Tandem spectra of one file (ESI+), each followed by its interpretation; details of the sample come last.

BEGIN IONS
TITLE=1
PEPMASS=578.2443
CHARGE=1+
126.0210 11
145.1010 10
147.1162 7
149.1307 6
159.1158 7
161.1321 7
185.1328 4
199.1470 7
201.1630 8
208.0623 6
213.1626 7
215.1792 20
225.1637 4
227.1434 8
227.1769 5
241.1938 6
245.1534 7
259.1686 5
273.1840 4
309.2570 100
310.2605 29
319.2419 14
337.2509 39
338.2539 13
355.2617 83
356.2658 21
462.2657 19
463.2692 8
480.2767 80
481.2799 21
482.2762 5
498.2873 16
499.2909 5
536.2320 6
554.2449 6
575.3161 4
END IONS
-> C26H44NO9S2+; most likely C26H43NO9S2 as [M+H]+. No structure assigned. RT = 4.4 min.
Structure candidates for C26H43NO9S2 [M+H]+, most likely first: 0.15 CC(CCC(=O)NCCS(=O)(=O)O)C1CCC2C3CCC4CC(OS(=O)(=O)O)CCC4(C)C3CC(=O)C12C (in silico) | 0.85 something else
Peak formulas, by exact mass: 126.0210: C2H8NO3S+ | 145.1010: C11H13+ | 147.1162: C11H15+ | 159.1158: C12H15+ | 161.1321: C12H17+ | 185.1328: C14H17+ | 199.1470: C15H19+ | 201.1630: C15H21+ | 213.1626: C16H21+ | 215.1792: C16H23+ | 225.1637: C17H21+ | 227.1434: C16H19O+ | 241.1938: C18H25+ | 245.1534: C16H21O2+ | 259.1686: C17H23O2+ | 309.2570: C23H33+ | 319.2419: C24H31+ | 337.2509: C24H33O+ | 355.2617: C24H35O2+ | 480.2767: C26H42NO5S+ (H2O4S lost) | 498.2873: C26H44NO6S+ (SO3 lost) | 536.2320: C24H42NO8S2+ (C2H2O lost)

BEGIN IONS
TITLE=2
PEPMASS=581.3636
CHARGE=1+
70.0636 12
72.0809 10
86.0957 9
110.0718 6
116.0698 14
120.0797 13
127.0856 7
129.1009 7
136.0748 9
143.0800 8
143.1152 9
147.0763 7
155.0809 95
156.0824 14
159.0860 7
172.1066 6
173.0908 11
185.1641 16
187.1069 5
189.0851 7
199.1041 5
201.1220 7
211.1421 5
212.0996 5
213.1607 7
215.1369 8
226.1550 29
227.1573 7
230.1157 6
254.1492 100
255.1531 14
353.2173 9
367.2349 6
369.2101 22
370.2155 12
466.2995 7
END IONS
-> C28H49N6O7+; most likely C28H48N6O7 as [M+H]+. No structure assigned. Class: Polypeptides. RT = 3.8 min.
Peak formulas, by exact mass: 72.0809: C4H10N+ | 86.0957: C5H12N+ | 110.0718: C5H8N3+ | 116.0698: C5H10NO2+ | 120.0797: C8H10N+ | 127.0856: C6H11N2O+ | 136.0748: C8H10NO+ | 147.0763: C5H11N2O3+ | 155.0809: C7H11N2O2+ | 185.1641: C10H21N2O+ | 187.1069: C8H15N2O3+ | 199.1041: C4H15N4O5+ | 226.1550: C11H20N3O2+ | 254.1492: C12H20N3O3+ | 353.2173: C17H29N4O4+ | 369.2101: C12H29N6O7+ | 466.2995: C23H40N5O5+

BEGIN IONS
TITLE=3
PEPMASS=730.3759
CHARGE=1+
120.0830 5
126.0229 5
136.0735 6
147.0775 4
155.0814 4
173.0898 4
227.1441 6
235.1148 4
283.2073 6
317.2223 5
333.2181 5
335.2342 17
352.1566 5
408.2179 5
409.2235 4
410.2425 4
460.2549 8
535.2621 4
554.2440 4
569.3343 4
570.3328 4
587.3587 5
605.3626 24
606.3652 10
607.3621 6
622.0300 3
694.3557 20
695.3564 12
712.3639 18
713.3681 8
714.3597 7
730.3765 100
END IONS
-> Level 4: C41H49F2N5O5 | [M+H]+. RT = 5.1 min.
Peak formulas, by exact mass: 235.1148: C11H17F2O3+ | 335.2342: C16H32FN2O4+ | 694.3557: C41H46F2N5O3+ (2 H2O lost) | 695.3564: C41H48FN4O5+ (H2FN lost) | 712.3639: C41H48F2N5O4+ (H2O lost) | 714.3597: C41H48F2N4O5+• | 730.3765: C41H50F2N5O5+ (precursor)

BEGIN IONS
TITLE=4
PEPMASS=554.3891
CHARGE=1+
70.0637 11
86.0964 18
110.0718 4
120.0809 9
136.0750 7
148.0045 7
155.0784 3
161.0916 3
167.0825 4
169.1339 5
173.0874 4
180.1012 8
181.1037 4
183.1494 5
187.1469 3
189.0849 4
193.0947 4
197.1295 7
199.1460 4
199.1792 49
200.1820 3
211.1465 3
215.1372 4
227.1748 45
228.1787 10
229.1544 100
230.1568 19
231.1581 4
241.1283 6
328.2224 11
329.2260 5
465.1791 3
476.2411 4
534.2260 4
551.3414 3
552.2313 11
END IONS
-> C28H52N5O6+; most likely C28H51N5O6 as [M+H]+. No structure assigned. Class: Polypeptides. RT = 4.3 min.
Peak formulas, by exact mass: 86.0964: C5H12N+ | 120.0809: C8H10N+ | 136.0750: C8H10NO+ | 169.1339: C9H17N2O+ | 180.1012: C10H14NO2+ | 183.1494: C10H19N2O+ | 227.1748: C12H23N2O2+ | 229.1544: C11H21N2O3+ | 241.1283: C10H17N4O3+ | 328.2224: C16H30N3O4+

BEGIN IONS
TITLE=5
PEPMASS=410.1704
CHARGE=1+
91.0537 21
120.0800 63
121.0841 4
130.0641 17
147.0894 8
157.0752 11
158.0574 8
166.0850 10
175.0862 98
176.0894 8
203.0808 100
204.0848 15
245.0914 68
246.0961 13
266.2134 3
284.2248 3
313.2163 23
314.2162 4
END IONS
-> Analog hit: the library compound | O=C(CCn1c(O)c2n(c1=O)Cc1ccccc1C2)NC(Cc1ccccc1)C(=O)O | [M+H]+ | delta -12.0000 | -C. 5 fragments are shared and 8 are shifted. Likely C22H23N3O5, observed as [M+H]+. The scaffold is a hypothesis. RT = 4.3 min.
Peak formulas, by exact mass: 91.0537: C7H7+ | 120.0800: C8H10N+ | 130.0641: C9H8N+ | 175.0862: C10H11N2O+ | 203.0808: C11H11N2O2+ | 245.0914: C13H13N2O3+

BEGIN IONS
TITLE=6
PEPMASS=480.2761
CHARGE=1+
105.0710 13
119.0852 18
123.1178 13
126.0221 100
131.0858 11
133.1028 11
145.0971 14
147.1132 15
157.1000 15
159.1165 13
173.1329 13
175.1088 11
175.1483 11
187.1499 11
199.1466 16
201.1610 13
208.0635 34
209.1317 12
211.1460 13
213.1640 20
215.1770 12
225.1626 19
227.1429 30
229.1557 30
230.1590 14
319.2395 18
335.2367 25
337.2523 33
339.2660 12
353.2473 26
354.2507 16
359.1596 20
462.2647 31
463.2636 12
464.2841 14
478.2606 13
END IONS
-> Ion formula C26H42NO5S+; adduct and structure open. Class: Steroids and steroid derivatives. Co-elutes with scan 1, which gives this ion as a fragment: possibly formed in the source. RT = 4.4 min.
Peak formulas, by exact mass: 119.0852: C9H11+ | 126.0221: C2H8NO3S+ | 131.0858: C10H11+ | 157.1000: C12H13+ | 159.1165: C12H15+ | 173.1329: C13H17+ | 175.1483: C13H19+ | 208.0635: C7H14NO4S+ | 209.1317: C16H17+ | 213.1640: C16H21+ | 225.1626: C17H21+ | 227.1429: C16H19O+ | 335.2367: C24H31O+ | 337.2523: C24H33O+ | 353.2473: C24H33O2+ | 462.2647: C26H40NO4S+ (H2O lost)

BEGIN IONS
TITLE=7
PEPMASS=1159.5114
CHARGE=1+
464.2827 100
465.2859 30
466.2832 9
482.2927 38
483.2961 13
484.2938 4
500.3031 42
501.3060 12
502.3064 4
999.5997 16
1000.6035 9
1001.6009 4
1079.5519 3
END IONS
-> Level 4: . RT = 4.7 min

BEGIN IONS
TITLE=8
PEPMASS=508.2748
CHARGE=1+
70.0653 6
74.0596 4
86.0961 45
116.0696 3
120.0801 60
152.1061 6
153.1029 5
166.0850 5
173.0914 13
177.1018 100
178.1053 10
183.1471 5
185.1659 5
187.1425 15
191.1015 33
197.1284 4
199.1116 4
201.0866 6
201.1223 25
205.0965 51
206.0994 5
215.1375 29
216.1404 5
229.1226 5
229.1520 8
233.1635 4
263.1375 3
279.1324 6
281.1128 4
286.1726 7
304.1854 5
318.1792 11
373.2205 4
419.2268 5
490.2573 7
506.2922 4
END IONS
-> C24H38N5O7+; most likely C24H37N5O7 as [M+H]+. No structure assigned. RT = 3.8 min.
Peak formulas, by exact mass: 70.0653: C4H8N+ | 74.0596: C3H8NO+ | 86.0961: C5H12N+ | 120.0801: C8H10N+ | 152.1061: C9H14NO+ | 153.1029: C8H13N2O+ | 173.0914: C7H13N2O3+ | 177.1018: C10H13N2O+ | 191.1015: C7H15N2O4+ | 199.1116: C14H15O+ | 201.0866: C8H13N2O4+ | 201.1223: C9H17N2O3+ | 205.0965: C11H13N2O2+ | 229.1226: C15H17O2+ | 233.1635: C14H21N2O+ | 286.1726: C8H24N5O6+ | 304.1854: C13H26N3O5+ | 318.1792: C17H24N3O3+ | 419.2268: C21H31N4O5+ (C3H7NO2 lost)

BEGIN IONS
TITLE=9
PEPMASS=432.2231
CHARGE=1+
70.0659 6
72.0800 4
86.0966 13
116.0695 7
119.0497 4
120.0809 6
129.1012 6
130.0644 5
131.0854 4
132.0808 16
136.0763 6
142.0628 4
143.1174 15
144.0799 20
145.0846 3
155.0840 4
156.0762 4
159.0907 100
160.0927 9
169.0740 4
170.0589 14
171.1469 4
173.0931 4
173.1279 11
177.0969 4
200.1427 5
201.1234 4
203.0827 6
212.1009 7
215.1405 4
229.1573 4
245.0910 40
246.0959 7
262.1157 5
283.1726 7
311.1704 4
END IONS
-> C21H30N5O5+; most likely C21H29N5O5 as [M+H]+. No structure assigned. Class: Polypeptides. RT = 3.8 min.
Peak formulas, by exact mass: 70.0659: C4H8N+ | 86.0966: C5H12N+ | 116.0695: C5H10NO2+ | 120.0809: C8H10N+ | 129.1012: C6H13N2O+ | 130.0644: C9H8N+ | 132.0808: C9H10N+ | 136.0763: C8H10NO+ | 143.1174: C7H15N2O+ | 144.0799: C10H10N+ | 159.0907: C10H11N2+ | 170.0589: C11H8NO+ | 173.1279: C8H17N2O2+ | 200.1427: C14H18N+ | 201.1234: C9H17N2O3+ | 245.0910: C13H13N2O3+ | 311.1704: C14H23N4O4+

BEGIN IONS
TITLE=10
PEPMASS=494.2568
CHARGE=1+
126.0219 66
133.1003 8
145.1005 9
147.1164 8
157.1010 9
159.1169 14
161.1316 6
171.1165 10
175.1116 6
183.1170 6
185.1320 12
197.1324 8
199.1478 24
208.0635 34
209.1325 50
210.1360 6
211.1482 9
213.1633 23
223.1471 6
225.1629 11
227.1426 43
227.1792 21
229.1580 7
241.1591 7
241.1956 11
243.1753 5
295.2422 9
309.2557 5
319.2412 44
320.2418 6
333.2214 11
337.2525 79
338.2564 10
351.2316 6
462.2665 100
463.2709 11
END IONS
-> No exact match. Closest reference: Taurocholic acid, CC(CCC(=O)NCCS(=O)(=O)O)C1CCC2C3C(O)CC4CC(O)CCC4(C)C3CC(O)C12C ([M+H-H2O]+ 498.2884), shifted by -4.0313 (-H4). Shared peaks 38, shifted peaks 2. Ion formula C26H40NO6S+. RT = 4.8 min.
Peak formulas, by exact mass: 126.0219: C2H8NO3S+ | 133.1003: C10H13+ | 145.1005: C11H13+ | 147.1164: C11H15+ | 157.1010: C12H13+ | 159.1169: C12H15+ | 161.1316: C12H17+ | 171.1165: C13H15+ | 183.1170: C14H15+ | 185.1320: C14H17+ | 197.1324: C15H17+ | 199.1478: C15H19+ | 208.0635: C7H14NO4S+ | 209.1325: C16H17+ | 211.1482: C16H19+ | 213.1633: C16H21+ | 223.1471: C17H19+ | 225.1629: C17H21+ | 227.1426: C16H19O+ | 227.1792: C17H23+ | 229.1580: C16H21O+ | 241.1591: C17H21O+ | 241.1956: C18H25+ | 295.2422: C22H31+ | 309.2557: C23H33+ | 319.2412: C24H31+ | 333.2214: C24H29O+ | 337.2525: C24H33O+

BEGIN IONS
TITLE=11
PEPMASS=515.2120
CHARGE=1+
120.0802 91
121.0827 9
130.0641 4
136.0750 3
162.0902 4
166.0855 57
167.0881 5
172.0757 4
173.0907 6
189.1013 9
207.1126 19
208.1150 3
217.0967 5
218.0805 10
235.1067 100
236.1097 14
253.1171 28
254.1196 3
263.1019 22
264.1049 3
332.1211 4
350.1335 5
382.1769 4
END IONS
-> C25H31N4O8+; most likely C25H30N4O8 as [M+H]+. No structure assigned. Class: Polypeptides. RT = 3.9 min.
Structure candidates for C25H30N4O8 [M+H]+, most likely first: 0.17 NC(CC(=O)O)C(=O)NC(Cc1ccccc1)C(=O)NC(CO)C(=O)NC(Cc1ccccc1)C(=O)O (in silico) | 0.05 NC(Cc1ccccc1)C(=O)NC(CC(=O)O)C(=O)NC(CO)C(=O)NC(Cc1ccccc1)C(=O)O (in silico) | 0.78 something else
Peak formulas, by exact mass: 120.0802: C8H10N+ | 130.0641: C9H8N+ | 162.0902: C10H12NO+ | 166.0855: C9H12NO2+ | 189.1013: C11H13N2O+ | 207.1126: C11H15N2O2+ | 217.0967: C12H13N2O2+ | 218.0805: C12H12NO3+ | 235.1067: C12H15N2O3+ | 253.1171: C12H17N2O4+ | 263.1019: C13H15N2O4+ | 350.1335: C16H20N3O6+

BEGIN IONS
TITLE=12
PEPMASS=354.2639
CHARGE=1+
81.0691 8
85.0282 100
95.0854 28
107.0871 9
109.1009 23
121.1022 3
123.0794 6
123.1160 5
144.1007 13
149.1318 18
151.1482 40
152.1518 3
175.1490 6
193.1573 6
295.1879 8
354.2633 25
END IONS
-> Fragments are those of a acylcarnitine. Mass fits CAR 13:2, C20H35NO4, as [M+H]+. RT = 5.4 min.
Peak formulas, by exact mass: 81.0691: C6H9+ | 85.0282: C4H5O2+ | 95.0854: C7H11+ | 109.1009: C8H13+ | 123.0794: C8H11O+ | 123.1160: C9H15+ | 144.1007: C7H14NO2+ | 149.1318: C11H17+ | 151.1482: C11H19+ | 354.2633: C20H36NO4+ (precursor)

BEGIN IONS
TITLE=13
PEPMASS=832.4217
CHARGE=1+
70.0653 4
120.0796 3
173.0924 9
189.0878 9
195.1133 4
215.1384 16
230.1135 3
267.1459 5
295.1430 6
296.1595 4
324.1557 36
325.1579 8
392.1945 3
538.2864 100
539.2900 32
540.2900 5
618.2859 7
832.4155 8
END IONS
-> C43H58N7O10+; most likely C43H57N7O10 as [M+H]+. No structure assigned. Class: Carboxylic acids and derivatives. RT = 4.0 min.
Structure candidates for C43H57N7O10 [M+H]+, most likely first: 0.18 CC(C)C(NC(=O)C1CCCN1C(=O)C(CCC(=O)O)NC(=O)C1CCCN1C(=O)C1CCCN1C(=O)C(Cc1ccccc1)NC(=O)C(N)Cc1ccccc1)C(=O)O (in silico) | 0.82 something else
Peak formulas, by exact mass: 173.0924: C7H13N2O3+ | 189.0878: C8H9N6+ | 215.1384: C10H19N2O3+ | 295.1430: C18H19N2O2+ | 296.1595: C14H22N3O4+ | 538.2864: C25H40N5O8+ | 618.2859: C28H40N7O9+ | 832.4155: C43H58N7O10+ (precursor)

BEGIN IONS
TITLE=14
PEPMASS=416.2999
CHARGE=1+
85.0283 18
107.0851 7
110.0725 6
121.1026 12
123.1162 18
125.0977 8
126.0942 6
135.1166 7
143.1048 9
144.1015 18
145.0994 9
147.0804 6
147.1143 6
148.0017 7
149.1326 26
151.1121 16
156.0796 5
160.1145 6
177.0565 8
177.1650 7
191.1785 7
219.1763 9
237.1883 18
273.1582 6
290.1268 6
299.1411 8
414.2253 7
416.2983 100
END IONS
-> Level 3: CAR 15:1;O2 | C22H41NO6 | [M+H]+. Only the carbons, unsaturation and extra oxygens of the chain are known. RT = 4.2 min.
Peak formulas, by exact mass: 85.0283: C4H5O2+ | 107.0851: C8H11+ | 123.1162: C9H15+ | 135.1166: C10H15+ | 144.1015: C7H14NO2+ | 147.0804: C10H11O+ | 149.1326: C11H17+ | 151.1121: C10H15O+ | 156.0796: C11H10N+ | 191.1785: C14H23+ | 416.2983: C22H42NO6+ (precursor)

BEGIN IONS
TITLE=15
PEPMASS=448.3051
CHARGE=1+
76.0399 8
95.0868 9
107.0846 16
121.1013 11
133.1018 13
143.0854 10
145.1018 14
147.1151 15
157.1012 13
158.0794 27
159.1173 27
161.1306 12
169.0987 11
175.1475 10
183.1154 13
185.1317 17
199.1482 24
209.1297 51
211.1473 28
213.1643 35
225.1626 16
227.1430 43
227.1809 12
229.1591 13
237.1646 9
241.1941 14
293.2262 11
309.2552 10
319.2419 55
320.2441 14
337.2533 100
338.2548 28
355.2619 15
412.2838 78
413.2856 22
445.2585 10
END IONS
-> glycocholic acid, C26H43NO6, [M+H-H2O]+, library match (level 2). SMILES CC(CCC(=O)NCC(=O)O)C1CCC2C3C(O)CC4CC(O)CCC4(C)C3CC(O)C12C. RT = 5.1 min.
Peak formulas, by exact mass: 133.1018: C10H13+ | 143.0854: C11H11+ | 145.1018: C11H13+ | 157.1012: C12H13+ | 159.1173: C12H15+ | 185.1317: C14H17+ | 199.1482: C15H19+ | 211.1473: C16H19+ | 213.1643: C16H21+ | 225.1626: C17H21+ | 227.1430: C16H19O+ | 229.1591: C16H21O+ | 241.1941: C18H25+ | 319.2419: C24H31+ | 337.2533: C24H33O+ | 412.2838: C26H38NO3+ (2 H2O lost)

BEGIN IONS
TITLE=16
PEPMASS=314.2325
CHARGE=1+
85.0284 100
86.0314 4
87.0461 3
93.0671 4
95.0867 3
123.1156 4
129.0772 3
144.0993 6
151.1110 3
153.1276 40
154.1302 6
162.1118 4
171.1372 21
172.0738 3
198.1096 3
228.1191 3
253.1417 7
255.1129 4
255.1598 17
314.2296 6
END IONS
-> Ion formula C17H32NO4+; adduct and structure open. Class: Fatty Acyls. RT = 5.0 min.
Peak formulas, by exact mass: 85.0284: C4H5O2+ | 153.1276: C10H17O+ | 171.1372: C10H19O2+ | 255.1598: C14H23O4+ (C3H9N lost) | 314.2296: C17H32NO4+ (precursor)

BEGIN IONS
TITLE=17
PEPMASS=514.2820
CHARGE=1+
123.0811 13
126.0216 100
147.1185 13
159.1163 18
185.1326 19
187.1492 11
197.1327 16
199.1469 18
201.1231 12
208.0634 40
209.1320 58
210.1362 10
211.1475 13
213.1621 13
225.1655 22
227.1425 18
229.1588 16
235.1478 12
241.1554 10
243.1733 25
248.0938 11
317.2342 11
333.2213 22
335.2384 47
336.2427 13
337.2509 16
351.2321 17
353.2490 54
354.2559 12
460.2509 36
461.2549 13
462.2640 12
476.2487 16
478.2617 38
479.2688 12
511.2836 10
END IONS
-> Ion formula C26H44NO7S+; adduct and structure open. Class: Steroids and steroid derivatives. RT = 4.4 min.
Structure candidates for C26H43NO7S [M+H]+, most likely first: 0.04 7-oxo-taurodeoxycholate, CC(CCC(=O)NCCS(=O)(=O)O)C1CCC2C3C(=O)CC4CC(O)CCC4(C)C3CC(O)C12C | 0.03 CC(CCC(=O)NCCS(=O)(=O)O)C1CCC2(O)C3C(=O)CC4CC(O)CCC4(C)C3CCC12C (in silico) | 0.03 CC(CCC(=O)NCCS(=O)(=O)O)C1CCC2C3C(O)C(O)C4CC(=O)CCC4(C)C3CCC12C (in silico) | 0.90 something else
Peak formulas, by exact mass: 123.0811: C8H11O+ | 126.0216: C2H8NO3S+ | 159.1163: C12H15+ | 185.1326: C14H17+ | 197.1327: C15H17+ | 199.1469: C15H19+ | 208.0634: C7H14NO4S+ | 209.1320: C16H17+ | 211.1475: C16H19+ | 227.1425: C16H19O+ | 229.1588: C16H21O+ | 235.1478: C18H19+ | 243.1733: C17H23O+ | 248.0938: C10H18NO4S+ | 317.2342: C20H31NO2+• | 333.2213: C24H29O+ | 335.2384: C21H35OS+ | 337.2509: C24H33O+ | 351.2321: C24H31O2+ | 353.2490: C21H37O2S+ | 354.2559: C24H34O2+• | 460.2509: C26H38NO4S+ (3 H2O lost) | 478.2617: C26H40NO5S+ (2 H2O lost) | 479.2688: C26H41NO5S+•

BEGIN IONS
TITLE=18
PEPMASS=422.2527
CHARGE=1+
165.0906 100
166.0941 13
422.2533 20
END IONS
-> Ion formula C23H36NO6+; adduct and structure open. RT = 4.4 min.
Peak formulas, by exact mass: 165.0906: C10H13O2+ | 422.2533: C23H36NO6+ (precursor)

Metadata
Organism: Acinonyx jubatus
Acquired on: maXis
Run details: treatment: diet change to new meat diet; method: C18 positive ESI maXis; material: feces; health: healthy; time: Pre-transition
Dataset: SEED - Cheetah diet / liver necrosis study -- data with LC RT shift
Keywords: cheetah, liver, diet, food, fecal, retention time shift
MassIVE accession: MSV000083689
